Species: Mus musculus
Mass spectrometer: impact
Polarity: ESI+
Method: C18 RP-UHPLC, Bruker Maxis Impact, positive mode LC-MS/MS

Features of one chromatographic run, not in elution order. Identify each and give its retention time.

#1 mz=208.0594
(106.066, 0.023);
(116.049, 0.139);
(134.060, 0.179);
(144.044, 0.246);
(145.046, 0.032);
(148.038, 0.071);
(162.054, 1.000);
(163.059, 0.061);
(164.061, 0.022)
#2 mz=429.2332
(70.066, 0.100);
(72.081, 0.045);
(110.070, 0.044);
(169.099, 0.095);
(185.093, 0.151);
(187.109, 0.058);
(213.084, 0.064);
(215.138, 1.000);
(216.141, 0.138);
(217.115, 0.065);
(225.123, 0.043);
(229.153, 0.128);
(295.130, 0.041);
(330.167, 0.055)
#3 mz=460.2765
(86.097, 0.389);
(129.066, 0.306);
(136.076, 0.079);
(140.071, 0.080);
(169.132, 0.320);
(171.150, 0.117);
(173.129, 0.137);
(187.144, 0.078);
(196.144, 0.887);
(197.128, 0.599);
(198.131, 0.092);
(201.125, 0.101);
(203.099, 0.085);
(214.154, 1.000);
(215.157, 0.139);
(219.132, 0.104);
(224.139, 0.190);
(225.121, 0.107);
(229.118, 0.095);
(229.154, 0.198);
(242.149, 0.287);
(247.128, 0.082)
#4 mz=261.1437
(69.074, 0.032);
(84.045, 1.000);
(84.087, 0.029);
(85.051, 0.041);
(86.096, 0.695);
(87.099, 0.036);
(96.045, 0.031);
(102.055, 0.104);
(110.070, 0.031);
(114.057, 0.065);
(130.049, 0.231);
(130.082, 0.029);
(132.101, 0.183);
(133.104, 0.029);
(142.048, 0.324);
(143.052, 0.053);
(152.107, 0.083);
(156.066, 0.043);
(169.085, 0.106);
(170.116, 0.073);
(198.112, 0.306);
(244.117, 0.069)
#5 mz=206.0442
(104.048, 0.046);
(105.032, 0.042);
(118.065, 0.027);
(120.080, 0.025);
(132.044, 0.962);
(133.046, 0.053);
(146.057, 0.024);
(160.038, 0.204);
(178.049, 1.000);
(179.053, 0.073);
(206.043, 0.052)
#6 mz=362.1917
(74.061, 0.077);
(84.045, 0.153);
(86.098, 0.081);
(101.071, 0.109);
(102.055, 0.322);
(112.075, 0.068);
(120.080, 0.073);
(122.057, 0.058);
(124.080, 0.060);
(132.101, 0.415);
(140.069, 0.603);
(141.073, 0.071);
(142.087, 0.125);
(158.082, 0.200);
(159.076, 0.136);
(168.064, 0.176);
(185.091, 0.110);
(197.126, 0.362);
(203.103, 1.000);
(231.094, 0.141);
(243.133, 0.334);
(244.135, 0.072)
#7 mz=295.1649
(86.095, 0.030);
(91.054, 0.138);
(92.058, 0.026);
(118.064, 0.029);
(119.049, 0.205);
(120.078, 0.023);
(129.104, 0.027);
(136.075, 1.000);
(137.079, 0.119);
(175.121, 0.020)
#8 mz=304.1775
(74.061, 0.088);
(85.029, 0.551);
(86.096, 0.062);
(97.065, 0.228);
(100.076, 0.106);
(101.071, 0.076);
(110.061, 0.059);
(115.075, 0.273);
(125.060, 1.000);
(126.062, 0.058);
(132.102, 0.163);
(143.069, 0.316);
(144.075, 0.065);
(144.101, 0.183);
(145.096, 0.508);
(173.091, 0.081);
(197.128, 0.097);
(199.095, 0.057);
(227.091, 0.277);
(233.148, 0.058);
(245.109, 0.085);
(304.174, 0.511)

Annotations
1 (208.0594): Likely formula C10H9NO4 ([M+H]+, ion C10H10NO4+). Likely class: Indoles and derivatives. Observed at 104 s.
Candidates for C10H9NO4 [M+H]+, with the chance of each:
2-(7-hydroxy-2-oxo-1,3-dihydroindol-3-yl)acetic acid, O=C(O)CC1C(=O)Nc2c(O)cccc21 (14%)
2-(6-hydroxy-2-oxo-1,3-dihydroindol-3-yl)acetic acid, O=C(O)CC1C(=O)Nc2cc(O)ccc21 (5%)
2-(5-hydroxy-2-oxo-1,3-dihydroindol-3-yl)acetic acid, O=C(O)CC1C(=O)Nc2ccc(O)cc21 (in silico) (3%)
other (78%)
Peaks:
116.049 C8H6N+ loss of C2H4O4
134.060 C8H8NO+ loss of C2H2O3
144.044 C9H6NO+ loss of CH2O2 + H2O
148.038 C8H6NO2+ loss of C2H4O2
162.054 C9H8NO2+ loss of CH2O2
2 (429.2332): Likely formula C19H32N4O7 ([M+H]+, ion C19H33N4O7+). Likely class: Polypeptides. Observed at 110 s.
Candidates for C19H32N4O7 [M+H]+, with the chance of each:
CC(C)C(N)C(=O)NC(CC(=O)O)C(=O)N1CCCC1C(=O)NC(C(=O)O)C(C)C (in silico) (16%)
other (84%)
Peaks:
70.066 C4H8N+
72.081 C4H10N+
110.070 C5H8N3+
185.093 C8H13N2O3+
187.109 C8H15N2O3+
213.084 C4H13N4O6+
215.138 C10H19N2O3+
225.123 C11H17N2O3+
229.153 C11H21N2O3+
295.130 C14H19N2O5+
330.167 C14H24N3O6+ loss of C5H9NO
3 (460.2765): Likely formula C20H37N5O7 ([M+H]+, ion C20H38N5O7+). Observed at 135 s.
Peaks:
86.097 C5H12N+
129.066 C5H9N2O2+
136.076 C8H10NO+
140.071 C7H10NO2+
169.132 C9H17N2O+
171.150 C9H19N2O+
173.129 C8H17N2O2+
187.144 C9H19N2O2+
196.144 C10H18N3O+
197.128 C10H17N2O2+
201.125 C9H17N2O3+
214.154 C10H20N3O2+
224.139 C11H18N3O2+
229.118 C10H17N2O4+
229.154 C11H21N2O3+
242.149 C11H20N3O3+
247.128 C10H19N2O5+
4 (261.1437): gamma-Glutamylleucine, CC(C)CC(NC(=O)CCC(N)C(=O)O)C(=O)O or a close isomer (C11H20N2O5, [M+H]+). Likely class: Carboxylic acids and derivatives. Observed at 71 s.
Candidates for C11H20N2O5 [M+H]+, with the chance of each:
gamma-Glutamylleucine, CC(C)CC(NC(=O)CCC(N)C(=O)O)C(=O)O (48%)
gamma-Glu-Ile, CCC(C)C(NC(=O)CCC(N)C(=O)O)C(=O)O (5%)
CC(C)CC(NC(CCC(N)=O)C(=O)O)C(=O)O (4%)
Glu-Leu, CC(C)CC(NC(=O)C(N)CCC(=O)O)C(=O)O (3%)
other (40%)
Peaks:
84.045 C4H6NO+
86.096 C5H12N+
102.055 C4H8NO2+
130.049 C5H8NO3+
132.101 C6H14NO2+
142.048 C6H8NO3+
152.107 C9H14NO+
156.066 C7H10NO3+
169.085 C9H13O3+ loss of C2H8N2O2
170.116 C9H16NO2+ loss of C2H5NO3
198.112 C10H16NO3+ loss of CH5NO2
244.117 C11H18NO5+ loss of NH3
5 (206.0442): Neutral formula C10H7NO4 ([M+H]+); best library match xanthurenic acid, SMILES O=C(O)c1cc(=O)c2cccc(O)c2[nH]1. Class: Organoheterocyclic compounds / Quinolines and derivatives. Observed at 66 s.
Peaks:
104.048 C7H6N+
132.044 C8H6NO+ loss of C2H2O3
160.038 C9H6NO2+ loss of CH2O2
178.049 C9H8NO3+ loss of CO
206.043 C10H8NO4+ (precursor)
6 (362.1917): Likely formula C15H27N3O7 ([M+H]+, ion C15H28N3O7+). Observed at 79 s.
Candidates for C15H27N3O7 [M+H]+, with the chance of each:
Thr-Glu-Leu, CC(C)CC(NC(=O)C(CCC(=O)O)NC(=O)C(N)C(C)O)C(=O)O (16%)
Thr-Glu-Ile, CCC(C)C(NC(=O)C(CCC(=O)O)NC(=O)C(N)C(C)O)C(=O)O (14%)
other (70%)
Peaks:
74.061 C3H8NO+
84.045 C4H6NO+
86.098 C5H12N+
101.071 C4H9N2O+
102.055 C4H8NO2+
112.075 C6H10NO+
120.080 C8H10N+
132.101 C6H14NO2+
140.069 C7H10NO2+
142.087 C7H12NO2+
158.082 C7H12NO3+
159.076 C6H11N2O3+
168.064 C8H10NO3+
185.091 C8H13N2O3+
197.126 C10H17N2O2+
203.103 C8H15N2O4+
243.133 C11H19N2O4+
7 (295.1649): H-Tyr-Leu-OH, CC(C)CC(NC(=O)C(N)Cc1ccc(O)cc1)C(=O)O or a close isomer (C15H22N2O4, [M+H]+). Likely class: Carboxylic acids and derivatives. Observed at 133 s.
Candidates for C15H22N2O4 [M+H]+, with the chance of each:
H-Tyr-Leu-OH, CC(C)CC(NC(=O)C(N)Cc1ccc(O)cc1)C(=O)O (41%)
H-Tyr-Ile-OH, CCC(C)C(NC(=O)C(N)Cc1ccc(O)cc1)C(=O)O (9%)
other (50%)
Peaks:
91.054 C7H7+
119.049 C8H7O+
136.075 C8H10NO+
8 (304.1775): [M+H]+ of CAR 7:1;O2, C14H25NO6 (rule-based lipid annotation). Observed at 67 s.
Peaks:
74.061 C3H8NO+
85.029 C4H5O2+
86.096 C5H12N+
97.065 C6H9O+
100.076 C5H10NO+
110.061 C6H8NO+
115.075 C6H11O2+
125.060 C7H9O2+
132.102 C6H14NO2+
143.069 C7H11O3+
144.101 C7H14NO2+
199.095 C10H15O4+
227.091 C11H15O5+ loss of C3H11NO
304.174 C14H26NO6+ (precursor)
